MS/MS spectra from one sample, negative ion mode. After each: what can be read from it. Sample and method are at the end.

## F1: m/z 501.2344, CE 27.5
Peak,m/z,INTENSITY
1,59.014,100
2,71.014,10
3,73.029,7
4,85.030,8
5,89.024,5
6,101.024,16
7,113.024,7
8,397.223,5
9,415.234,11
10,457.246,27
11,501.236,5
C24H37O11-; most likely C24H38O11 as [M-H]-. No structure assigned.
Peak assignments: 59.014 C2H3O2-; 71.014 C3H3O2-; 73.029 C3H5O2-; 85.030 C4H5O2-; 89.024 C3H5O3-; 101.024 C4H5O3-; 113.024 C5H5O3-; 397.223 C21H33O7-; 415.234 C21H35O8- (C3H2O3 lost); 457.246 C23H37O9- (CO2 lost); 501.236 C24H37O11- (precursor)

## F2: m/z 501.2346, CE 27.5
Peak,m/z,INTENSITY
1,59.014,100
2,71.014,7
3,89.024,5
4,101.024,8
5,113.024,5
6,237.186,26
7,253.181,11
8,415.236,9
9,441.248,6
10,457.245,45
Level 3: related to the [M-H]- ion of a known compound, C=C1C(OC2OC(CO)C(O)C(O)C2O)CC2C(C)(C)C(O)CCC2(C)C1CCC(C)=CCOC(=O)CC(=O)O, with -C5H8 (-68.0626 Da). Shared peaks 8, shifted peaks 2. So [M-H]- of C24H38O11. The scaffold is a hypothesis.
Peak assignments: 59.014 C2H3O2-; 71.014 C3H3O2-; 89.024 C3H5O3-; 101.024 C4H5O3-; 113.024 C5H5O3-; 415.236 C21H35O8- (C3H2O3 lost); 457.245 C23H37O9- (CO2 lost)

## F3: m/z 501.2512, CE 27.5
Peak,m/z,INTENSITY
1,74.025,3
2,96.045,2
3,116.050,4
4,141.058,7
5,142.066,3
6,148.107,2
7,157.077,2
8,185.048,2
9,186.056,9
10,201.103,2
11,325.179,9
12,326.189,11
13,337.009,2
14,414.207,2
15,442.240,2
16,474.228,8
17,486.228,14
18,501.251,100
C29H33N4O4-; most likely C29H34N4O4 as [M-H]-. No structure assigned.
Peak assignments: 74.025 C2H4NO2-; 96.045 C5H6NO-; 116.050 C8H6N-; 141.058 C10H7N-•; 142.066 C10H8N-; 157.077 C10H9N2-; 185.048 C11H7NO2-•; 186.056 C11H8NO2-; 201.103 C12H13N2O-; 325.179 C19H23N3O2-•; 326.189 C19H24N3O2-; 474.228 C27H30N4O4-•; 486.228 C28H30N4O4-•; 501.251 C29H33N4O4- (precursor)

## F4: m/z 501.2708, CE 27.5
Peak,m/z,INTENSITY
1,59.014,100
Ion C25H41O10-; neutral C25H42O10, RDBE 5; structure open.
Peak assignments: 59.014 C2H3O2-

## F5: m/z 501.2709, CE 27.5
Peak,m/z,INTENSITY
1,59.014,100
Level 4: C25H42O10 | [M-H]-.
Peak assignments: 59.014 C2H3O2-

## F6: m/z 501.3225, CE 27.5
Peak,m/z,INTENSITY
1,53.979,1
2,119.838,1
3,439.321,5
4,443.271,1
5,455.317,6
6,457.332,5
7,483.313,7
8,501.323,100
Ion formula C30H45O6-; adduct and structure open.
Peak assignments: 455.317 C29H43O4- (CH2O2 lost); 457.332 C29H45O4- (CO2 lost); 483.313 C30H43O5- (H2O lost); 501.323 C30H45O6- (precursor)

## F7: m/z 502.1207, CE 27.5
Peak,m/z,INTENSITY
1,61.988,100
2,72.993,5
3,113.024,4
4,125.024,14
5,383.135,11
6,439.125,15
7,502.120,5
Level 4: C20H24NO14-.
Peak assignments: 72.993 C2HO3-; 113.024 C5H5O3-; 125.024 C6H5O3-; 383.135 C18H23O9-; 502.120 C20H24NO14- (precursor)

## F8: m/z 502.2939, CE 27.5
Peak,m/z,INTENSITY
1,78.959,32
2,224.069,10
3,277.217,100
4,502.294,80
C25H45NO7P-; most likely C25H46NO7P as [M-H]-. No structure assigned.
Peak assignments: 78.959 O3P-; 224.069 C7H15NO5P-; 277.217 C18H29O2-; 502.294 C25H45NO7P- (precursor)
Chance of each structure for C25H46NO7P [M-H]-: 0.43 CCC=CCC=CCC=CCCCCCCCC(=O)OCC(O)COP(=O)(O)OCCN(C)C; 0.57 none of these

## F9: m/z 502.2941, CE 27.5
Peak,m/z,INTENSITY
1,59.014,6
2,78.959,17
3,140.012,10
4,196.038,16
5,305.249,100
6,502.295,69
Level 3: LPE 20:3 | C25H46NO7P | [M-H]-.
Peak assignments: 59.014 C2H3O2-; 78.959 O3P-; 140.012 C2H7NO4P-; 196.038 C5H11NO5P-; 305.249 C20H33O2-; 502.295 C25H45NO7P- (precursor)

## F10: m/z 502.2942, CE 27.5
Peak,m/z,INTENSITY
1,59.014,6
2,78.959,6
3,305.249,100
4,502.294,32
Level 3: LPE 20:3 | C25H46NO7P | [M-H]-.
Peak assignments: 59.014 C2H3O2-; 78.959 O3P-; 305.249 C20H33O2-; 502.294 C25H45NO7P- (precursor)

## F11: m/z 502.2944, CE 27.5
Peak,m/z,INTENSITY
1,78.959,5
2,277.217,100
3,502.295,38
C25H45NO7P-; most likely C25H46NO7P as [M-H]-. No structure assigned.
Peak assignments: 78.959 O3P-; 277.217 C18H29O2-; 502.295 C25H45NO7P- (precursor)
Chance of each structure for C25H46NO7P [M-H]-: 0.43 CCC=CCC=CCC=CCCCCCCCC(=O)OCC(O)COP(=O)(O)OCCN(C)C; 0.57 none of these

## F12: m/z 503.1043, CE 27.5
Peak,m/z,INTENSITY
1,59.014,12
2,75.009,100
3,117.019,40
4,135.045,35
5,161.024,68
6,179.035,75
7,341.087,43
Ion formula probably C20H23O15-.
Peak assignments: 59.014 C2H3O2-; 75.009 C2H3O3-; 117.019 C4H5O4-; 135.045 C8H7O2-; 161.024 C9H5O3-; 179.035 C9H7O4-; 341.087 C15H17O9-

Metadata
Species named by the depositors: Selaginella moellendorffii
MS platform: Q Exactive
Title: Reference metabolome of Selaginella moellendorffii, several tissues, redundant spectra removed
